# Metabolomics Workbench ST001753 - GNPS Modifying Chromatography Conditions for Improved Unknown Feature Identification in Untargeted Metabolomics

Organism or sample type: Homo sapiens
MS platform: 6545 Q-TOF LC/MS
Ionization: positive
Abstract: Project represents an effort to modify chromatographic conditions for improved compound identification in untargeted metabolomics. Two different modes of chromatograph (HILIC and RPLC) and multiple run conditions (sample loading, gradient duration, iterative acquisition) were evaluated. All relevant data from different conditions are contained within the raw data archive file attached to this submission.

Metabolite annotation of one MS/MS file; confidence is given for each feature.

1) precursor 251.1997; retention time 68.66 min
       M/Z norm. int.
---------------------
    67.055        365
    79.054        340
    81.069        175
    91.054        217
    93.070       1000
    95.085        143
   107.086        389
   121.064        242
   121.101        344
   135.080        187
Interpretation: Ion formula C16H27O2+; adduct and structure open. Confidence 1.00.

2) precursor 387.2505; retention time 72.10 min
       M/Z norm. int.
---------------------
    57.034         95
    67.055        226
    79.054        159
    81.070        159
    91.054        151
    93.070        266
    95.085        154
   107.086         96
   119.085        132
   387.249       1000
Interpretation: C22H36NaO4+; most likely C22H36O4 as [M+Na]+. No structure assigned. Confidence 0.95.

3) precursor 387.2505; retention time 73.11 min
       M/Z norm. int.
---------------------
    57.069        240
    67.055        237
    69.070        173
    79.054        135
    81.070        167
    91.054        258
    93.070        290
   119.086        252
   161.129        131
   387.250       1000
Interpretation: C22H36NaO4+; most likely C22H36O4 as [M+Na]+. No structure assigned. Confidence 0.91.

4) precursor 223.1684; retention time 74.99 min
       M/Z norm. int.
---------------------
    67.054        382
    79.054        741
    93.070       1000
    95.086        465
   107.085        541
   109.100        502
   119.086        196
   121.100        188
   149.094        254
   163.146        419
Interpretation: Ion formula C14H23O2+; adduct and structure open. Confidence 1.00.

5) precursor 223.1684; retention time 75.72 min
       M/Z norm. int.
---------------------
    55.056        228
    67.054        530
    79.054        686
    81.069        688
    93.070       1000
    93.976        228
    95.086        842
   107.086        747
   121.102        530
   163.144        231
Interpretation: Ion formula C14H23O2+; adduct and structure open. Confidence 1.00.

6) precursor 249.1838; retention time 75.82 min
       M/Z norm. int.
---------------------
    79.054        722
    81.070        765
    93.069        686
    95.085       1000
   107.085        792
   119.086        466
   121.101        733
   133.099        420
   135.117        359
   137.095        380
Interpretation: Ion formula C16H25O2+; adduct and structure open. Confidence 1.00.

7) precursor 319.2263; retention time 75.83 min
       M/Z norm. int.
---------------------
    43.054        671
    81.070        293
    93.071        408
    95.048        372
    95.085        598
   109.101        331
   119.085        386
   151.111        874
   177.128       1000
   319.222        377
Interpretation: Ion formula C20H31O3+; adduct and structure open. Confidence 0.99.

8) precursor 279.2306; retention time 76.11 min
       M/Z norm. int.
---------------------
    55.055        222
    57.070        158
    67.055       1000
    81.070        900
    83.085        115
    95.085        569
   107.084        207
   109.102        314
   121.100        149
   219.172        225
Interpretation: Ion formula C18H31O2+; adduct and structure open. Class: Fatty Acyls. Confidence 1.00.

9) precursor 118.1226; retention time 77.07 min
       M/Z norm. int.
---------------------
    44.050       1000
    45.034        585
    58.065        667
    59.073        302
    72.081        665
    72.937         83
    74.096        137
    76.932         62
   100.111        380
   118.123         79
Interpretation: [M+H]+, C6H15NO, CCN(CC)CCO, N,N-Diethylethanolamine [level 2]. Compound class: Organonitrogen compounds.

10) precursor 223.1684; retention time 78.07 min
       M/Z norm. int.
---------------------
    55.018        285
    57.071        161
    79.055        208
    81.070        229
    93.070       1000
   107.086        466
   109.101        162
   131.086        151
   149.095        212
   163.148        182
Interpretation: Ion formula C14H23O2+; adduct and structure open. Confidence 1.00.

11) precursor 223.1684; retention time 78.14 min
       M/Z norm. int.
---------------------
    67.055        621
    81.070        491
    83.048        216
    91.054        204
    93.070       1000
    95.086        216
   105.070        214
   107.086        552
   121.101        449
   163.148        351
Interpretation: Ion formula C14H23O2+; adduct and structure open. Confidence 1.00.

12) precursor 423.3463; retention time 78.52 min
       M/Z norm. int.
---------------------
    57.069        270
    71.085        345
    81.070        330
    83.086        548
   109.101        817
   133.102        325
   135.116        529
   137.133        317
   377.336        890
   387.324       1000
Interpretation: Ion formula C26H47O4+; adduct and structure open. Confidence 0.95.

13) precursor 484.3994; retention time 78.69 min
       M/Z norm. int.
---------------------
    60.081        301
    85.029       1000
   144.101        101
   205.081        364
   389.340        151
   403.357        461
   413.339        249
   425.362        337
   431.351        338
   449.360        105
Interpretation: [M+H]+ of CAR 21:1;O, C28H53NO5 (rule-based lipid annotation).

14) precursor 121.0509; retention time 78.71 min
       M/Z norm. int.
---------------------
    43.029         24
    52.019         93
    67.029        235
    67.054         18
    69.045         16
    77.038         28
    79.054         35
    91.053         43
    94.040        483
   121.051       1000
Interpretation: C5H4N4, seen as [M+H]+. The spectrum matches Purine, c1ncc2nc[nH]c2n1 (MSI level 2). Class: Organoheterocyclic compounds > Imidazopyrimidines.

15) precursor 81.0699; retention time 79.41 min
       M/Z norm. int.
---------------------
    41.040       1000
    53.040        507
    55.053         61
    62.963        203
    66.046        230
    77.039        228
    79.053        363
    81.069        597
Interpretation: No annotation.

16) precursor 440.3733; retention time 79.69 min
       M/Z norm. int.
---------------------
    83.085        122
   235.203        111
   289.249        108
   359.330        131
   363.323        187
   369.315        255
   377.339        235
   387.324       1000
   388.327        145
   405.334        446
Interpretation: Ion formula C26H50NO4+; adduct and structure open. Confidence 0.98.
Candidates for C26H46O4 [M+NH4]+, with the chance of each: CCC1C(O)C2C3CCC(C(C)CCCO)C3(C)CC(O)C2C2(C)CCC(O)CC12, p=18%; none of these, p=82%

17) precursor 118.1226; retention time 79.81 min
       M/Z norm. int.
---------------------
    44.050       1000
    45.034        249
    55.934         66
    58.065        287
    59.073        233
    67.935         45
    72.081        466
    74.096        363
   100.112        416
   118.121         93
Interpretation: C6H15NO, seen as [M+H]+. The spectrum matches N,N-Diethylethanolamine, CCN(CC)CCO (MSI level 2). (Organic nitrogen compounds > Organonitrogen compounds)

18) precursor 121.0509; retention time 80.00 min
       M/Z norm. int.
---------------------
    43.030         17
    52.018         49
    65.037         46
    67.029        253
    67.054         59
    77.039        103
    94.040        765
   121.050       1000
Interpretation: C5H4N4, seen as [M+H]+. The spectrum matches Purine, c1ncc2nc[nH]c2n1 (MSI level 2). A positional isomer or stereoisomer could give the same spectrum. Belongs to Organoheterocyclic compounds / Imidazopyrimidines.

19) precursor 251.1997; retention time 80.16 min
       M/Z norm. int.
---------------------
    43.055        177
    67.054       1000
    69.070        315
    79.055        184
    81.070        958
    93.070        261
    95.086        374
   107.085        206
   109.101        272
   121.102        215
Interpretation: Ion formula C16H27O2+; adduct and structure open. Class: Fatty Acyls. Confidence 1.00.

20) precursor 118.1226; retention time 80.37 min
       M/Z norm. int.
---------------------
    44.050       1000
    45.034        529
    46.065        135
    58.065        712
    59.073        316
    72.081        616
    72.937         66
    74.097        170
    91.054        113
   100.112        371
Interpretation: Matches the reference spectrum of N,N-Diethylethanolamine. Formula C6H15NO, ion [M+H]+, structure CCN(CC)CCO. Class: Organonitrogen compounds.

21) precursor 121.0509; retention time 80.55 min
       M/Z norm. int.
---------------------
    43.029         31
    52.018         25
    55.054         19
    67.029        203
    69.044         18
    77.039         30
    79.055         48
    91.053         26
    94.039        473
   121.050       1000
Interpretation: Level 2: Purine | C5H4N4 | [M+H]+ | c1ncc2nc[nH]c2n1. (Organoheterocyclic compounds / Imidazopyrimidines)

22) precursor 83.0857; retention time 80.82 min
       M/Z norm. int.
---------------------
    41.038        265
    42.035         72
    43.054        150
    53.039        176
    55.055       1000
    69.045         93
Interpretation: Ion formula C6H11+; adduct and structure open. Confidence 0.94.

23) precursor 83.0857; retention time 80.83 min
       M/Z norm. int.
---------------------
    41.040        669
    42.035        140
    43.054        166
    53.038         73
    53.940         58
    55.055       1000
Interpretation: Ion formula C6H11+; adduct and structure open. Confidence 0.94.

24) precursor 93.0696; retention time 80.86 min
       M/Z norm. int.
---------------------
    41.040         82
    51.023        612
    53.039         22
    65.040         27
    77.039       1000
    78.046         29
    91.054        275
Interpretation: Ion formula C7H9+; adduct and structure open. Confidence 1.00.

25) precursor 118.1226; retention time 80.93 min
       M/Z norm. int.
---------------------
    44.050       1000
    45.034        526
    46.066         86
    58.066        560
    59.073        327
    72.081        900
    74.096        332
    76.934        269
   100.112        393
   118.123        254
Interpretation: Neutral formula C6H15NO ([M+H]+); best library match N,N-Diethylethanolamine, SMILES CCN(CC)CCO. Compound class: Organonitrogen compounds.

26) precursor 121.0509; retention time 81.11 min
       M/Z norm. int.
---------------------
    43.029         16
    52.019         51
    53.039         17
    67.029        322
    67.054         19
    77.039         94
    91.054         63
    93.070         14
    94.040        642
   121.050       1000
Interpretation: [M+H]+ of Purine (C5H4N4); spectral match. c1ncc2nc[nH]c2n1. (Imidazopyrimidines)

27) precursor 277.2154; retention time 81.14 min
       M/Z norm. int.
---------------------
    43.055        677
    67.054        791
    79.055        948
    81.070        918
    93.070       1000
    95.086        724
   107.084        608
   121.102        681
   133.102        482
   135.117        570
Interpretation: Ion formula C18H29O2+; adduct and structure open. Confidence 1.00.

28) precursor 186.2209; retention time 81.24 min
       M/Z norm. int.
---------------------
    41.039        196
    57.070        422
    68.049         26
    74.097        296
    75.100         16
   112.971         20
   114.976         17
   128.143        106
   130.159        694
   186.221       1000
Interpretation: Ion formula C12H28N+; adduct and structure open. Class: Organonitrogen compounds. Confidence 1.00.

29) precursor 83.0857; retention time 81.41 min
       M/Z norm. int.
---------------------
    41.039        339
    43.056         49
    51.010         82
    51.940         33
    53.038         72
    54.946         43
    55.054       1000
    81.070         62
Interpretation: Ion formula C6H11+; adduct and structure open. Confidence 0.94.

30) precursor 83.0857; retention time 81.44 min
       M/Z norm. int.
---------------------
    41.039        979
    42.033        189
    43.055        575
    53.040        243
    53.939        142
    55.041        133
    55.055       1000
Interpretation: Ion formula C6H11+; adduct and structure open. Confidence 0.94.

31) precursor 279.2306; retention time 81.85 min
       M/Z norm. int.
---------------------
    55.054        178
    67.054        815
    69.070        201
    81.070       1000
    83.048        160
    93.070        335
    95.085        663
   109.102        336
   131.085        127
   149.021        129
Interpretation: Ion formula C18H31O2+; adduct and structure open. Class: Fatty Acyls. Confidence 1.00.

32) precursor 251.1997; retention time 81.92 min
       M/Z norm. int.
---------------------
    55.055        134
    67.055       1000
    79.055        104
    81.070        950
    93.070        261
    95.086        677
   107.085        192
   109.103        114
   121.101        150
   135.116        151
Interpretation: Ion formula C16H27O2+; adduct and structure open. Class: Fatty Acyls. Confidence 1.00.

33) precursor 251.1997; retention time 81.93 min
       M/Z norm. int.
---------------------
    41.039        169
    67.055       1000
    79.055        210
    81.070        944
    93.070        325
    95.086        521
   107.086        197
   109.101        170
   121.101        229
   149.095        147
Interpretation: Ion formula C16H27O2+; adduct and structure open. Class: Fatty Acyls. Confidence 1.00.

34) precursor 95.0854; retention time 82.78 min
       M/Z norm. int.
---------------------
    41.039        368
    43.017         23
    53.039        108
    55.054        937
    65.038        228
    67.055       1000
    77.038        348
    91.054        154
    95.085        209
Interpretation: Ion formula C7H11+; adduct and structure open. Confidence 1.00.

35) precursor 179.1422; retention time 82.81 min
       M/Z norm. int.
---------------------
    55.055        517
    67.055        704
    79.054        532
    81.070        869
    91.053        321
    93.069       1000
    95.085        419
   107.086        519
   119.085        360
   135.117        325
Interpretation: Ion formula C12H19O+; adduct and structure open. Confidence 1.00.

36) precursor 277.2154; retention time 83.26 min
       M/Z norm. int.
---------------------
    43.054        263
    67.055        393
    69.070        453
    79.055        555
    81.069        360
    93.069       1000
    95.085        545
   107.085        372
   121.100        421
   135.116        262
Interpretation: Ion formula C18H29O2+; adduct and structure open. Class: Fatty Acyls. Confidence 1.00.

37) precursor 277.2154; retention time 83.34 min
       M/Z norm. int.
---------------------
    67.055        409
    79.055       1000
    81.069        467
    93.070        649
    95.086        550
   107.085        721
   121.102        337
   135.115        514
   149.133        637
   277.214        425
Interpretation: Ion formula C18H29O2+; adduct and structure open. Class: Fatty Acyls. Confidence 1.00.

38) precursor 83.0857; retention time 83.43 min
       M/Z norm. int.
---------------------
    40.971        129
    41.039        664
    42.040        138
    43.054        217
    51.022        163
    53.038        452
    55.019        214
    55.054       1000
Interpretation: Ion formula C6H11+; adduct and structure open. Confidence 0.94.
